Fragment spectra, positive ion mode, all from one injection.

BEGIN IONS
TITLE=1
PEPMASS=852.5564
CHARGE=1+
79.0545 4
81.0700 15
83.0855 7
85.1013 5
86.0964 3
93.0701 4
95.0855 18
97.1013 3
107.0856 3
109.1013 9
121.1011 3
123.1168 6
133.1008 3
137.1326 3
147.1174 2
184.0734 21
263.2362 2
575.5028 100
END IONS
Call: Composition C43H83NO13P+; not identified further. Class: Glycerophospholipids. (p = 0.99). Retention time: 5.3 min.
Peak assignments: 81.0700 = C6H9+; 83.0855 = C6H11+; 85.1013 = C6H13+; 95.0855 = C7H11+; 109.1013 = C8H13+; 123.1168 = C9H15+; 184.0734 = C5H15NO4P+; 575.5028 = C37H67O4+

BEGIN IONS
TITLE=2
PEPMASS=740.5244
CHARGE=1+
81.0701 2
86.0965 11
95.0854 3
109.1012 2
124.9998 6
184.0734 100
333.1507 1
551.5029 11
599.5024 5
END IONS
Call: Composition C41H75NO8P+; not identified further. Class: Glycerophospholipids. (p = 1.00). Retention time: 5.3 min.
Peak assignments: 86.0965 = C5H12N+; 124.9998 = C2H6O4P+; 184.0734 = C5H15NO4P+; 551.5029 = C35H67O4+; 599.5024 = C39H67O4+

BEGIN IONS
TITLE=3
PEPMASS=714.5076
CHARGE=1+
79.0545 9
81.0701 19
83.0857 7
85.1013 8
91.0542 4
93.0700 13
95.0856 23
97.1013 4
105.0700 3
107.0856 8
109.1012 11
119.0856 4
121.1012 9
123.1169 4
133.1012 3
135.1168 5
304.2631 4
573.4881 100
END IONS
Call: Fragments are those of a phosphatidylethanolamine. Mass fits PE 34:3, C39H72NO8P, as [M+H]+. Retention time: 5.3 min.
Peak assignments: 79.0545 = C6H7+; 81.0701 = C6H9+; 83.0857 = C6H11+; 85.1013 = C6H13+; 91.0542 = C7H7+; 93.0700 = C7H9+; 95.0856 = C7H11+; 97.1013 = C7H13+; 107.0856 = C8H11+; 109.1012 = C8H13+; 121.1012 = C9H13+; 135.1168 = C10H15+; 573.4881 = C37H65O4+

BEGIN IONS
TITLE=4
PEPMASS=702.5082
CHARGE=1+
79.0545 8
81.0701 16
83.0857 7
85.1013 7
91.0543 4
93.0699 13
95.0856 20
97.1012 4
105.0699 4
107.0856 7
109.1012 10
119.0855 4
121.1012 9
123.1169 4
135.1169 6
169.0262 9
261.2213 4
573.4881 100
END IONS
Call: Composition C38H73NO8P+; not identified further. Class: Glycerophospholipids. (p = 0.99). Retention time: 5.4 min.
Peak assignments: 79.0545 = C6H7+; 81.0701 = C6H9+; 83.0857 = C6H11+; 85.1013 = C6H13+; 91.0543 = C7H7+; 93.0699 = C7H9+; 95.0856 = C7H11+; 97.1012 = C7H13+; 105.0699 = C8H9+; 107.0856 = C8H11+; 109.1012 = C8H13+; 119.0855 = C9H11+; 121.1012 = C9H13+; 123.1169 = C9H15+; 135.1169 = C10H15+; 169.0262 = C4H10O5P+; 573.4881 = C37H65O4+

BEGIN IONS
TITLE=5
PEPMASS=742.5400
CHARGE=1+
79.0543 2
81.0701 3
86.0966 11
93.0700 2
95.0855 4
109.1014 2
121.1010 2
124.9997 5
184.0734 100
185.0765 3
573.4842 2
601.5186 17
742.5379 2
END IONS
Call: Composition C41H77NO8P+; not identified further. Class: Glycerophospholipids. (p = 1.00). Retention time: 5.4 min.
Peak assignments: 86.0966 = C5H12N+; 95.0855 = C7H11+; 124.9997 = C2H6O4P+; 184.0734 = C5H15NO4P+; 601.5186 = C39H69O4+; 742.5379 = C41H77NO8P+ (precursor)

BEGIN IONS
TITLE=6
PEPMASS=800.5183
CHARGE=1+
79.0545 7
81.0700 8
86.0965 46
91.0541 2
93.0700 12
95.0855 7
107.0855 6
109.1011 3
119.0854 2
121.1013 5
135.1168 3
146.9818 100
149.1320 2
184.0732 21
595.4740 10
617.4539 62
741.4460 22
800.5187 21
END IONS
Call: C44H76NNaO8P+; most likely C44H76NO8P as [M+Na]+. No structure assigned. Class: Glycerophospholipids. (p = 0.95). Retention time: 5.4 min.
Peak assignments: 79.0545 = C6H7+; 81.0700 = C6H9+; 86.0965 = C5H12N+; 93.0700 = C7H9+; 95.0855 = C7H11+; 107.0855 = C8H11+; 121.1013 = C9H13+; 146.9818 = C2H5NaO4P+; 595.4740 = C39H63O4+; 741.4460 = C41H67NaO8P+ (C3H9N lost); 800.5187 = C44H76NNaO8P+ (precursor)

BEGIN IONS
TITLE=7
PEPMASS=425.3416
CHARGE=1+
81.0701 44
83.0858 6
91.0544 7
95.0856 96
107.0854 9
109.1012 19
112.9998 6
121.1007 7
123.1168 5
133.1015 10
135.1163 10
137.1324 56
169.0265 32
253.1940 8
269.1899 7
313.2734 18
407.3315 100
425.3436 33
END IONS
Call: Composition C29H45O2+; not identified further. Class: Steroids and steroid derivatives. (p = 0.97). Retention time: 5.4 min.
Peak assignments: 81.0701 = C6H9+; 83.0858 = C6H11+; 91.0544 = C7H7+; 95.0856 = C7H11+; 107.0854 = C8H11+; 109.1012 = C8H13+; 121.1007 = C9H13+; 123.1168 = C9H15+; 133.1015 = C10H13+; 135.1163 = C10H15+; 137.1324 = C10H17+; 253.1940 = C19H25+; 269.1899 = C19H25O+; 407.3315 = C29H43O+ (H2O lost); 425.3436 = C29H45O2+ (precursor)

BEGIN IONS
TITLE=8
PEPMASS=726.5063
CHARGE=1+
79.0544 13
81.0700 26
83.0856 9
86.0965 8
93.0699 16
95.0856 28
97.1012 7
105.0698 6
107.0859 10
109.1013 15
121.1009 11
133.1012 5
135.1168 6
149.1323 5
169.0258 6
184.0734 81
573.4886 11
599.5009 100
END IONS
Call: PC 32:4, C40H72NO8P, [M+H]+; phosphatidylcholine by its class-specific fragments. Retention time: 5.4 min.
Peak assignments: 79.0544 = C6H7+; 81.0700 = C6H9+; 83.0856 = C6H11+; 86.0965 = C5H12N+; 93.0699 = C7H9+; 95.0856 = C7H11+; 97.1012 = C7H13+; 105.0698 = C8H9+; 107.0859 = C8H11+; 109.1013 = C8H13+; 121.1009 = C9H13+; 133.1012 = C10H13+; 135.1168 = C10H15+; 149.1323 = C11H17+; 169.0258 = C4H10O5P+; 184.0734 = C5H15NO4P+; 573.4886 = C37H65O4+; 599.5009 = C39H67O4+

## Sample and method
Species: Cucumis melo
Instrument: Q Exactive
Preparation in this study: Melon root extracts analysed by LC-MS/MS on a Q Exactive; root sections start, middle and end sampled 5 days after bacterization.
Sample: time: 5 days; material: root, start section
Study: bacterized roots
Repository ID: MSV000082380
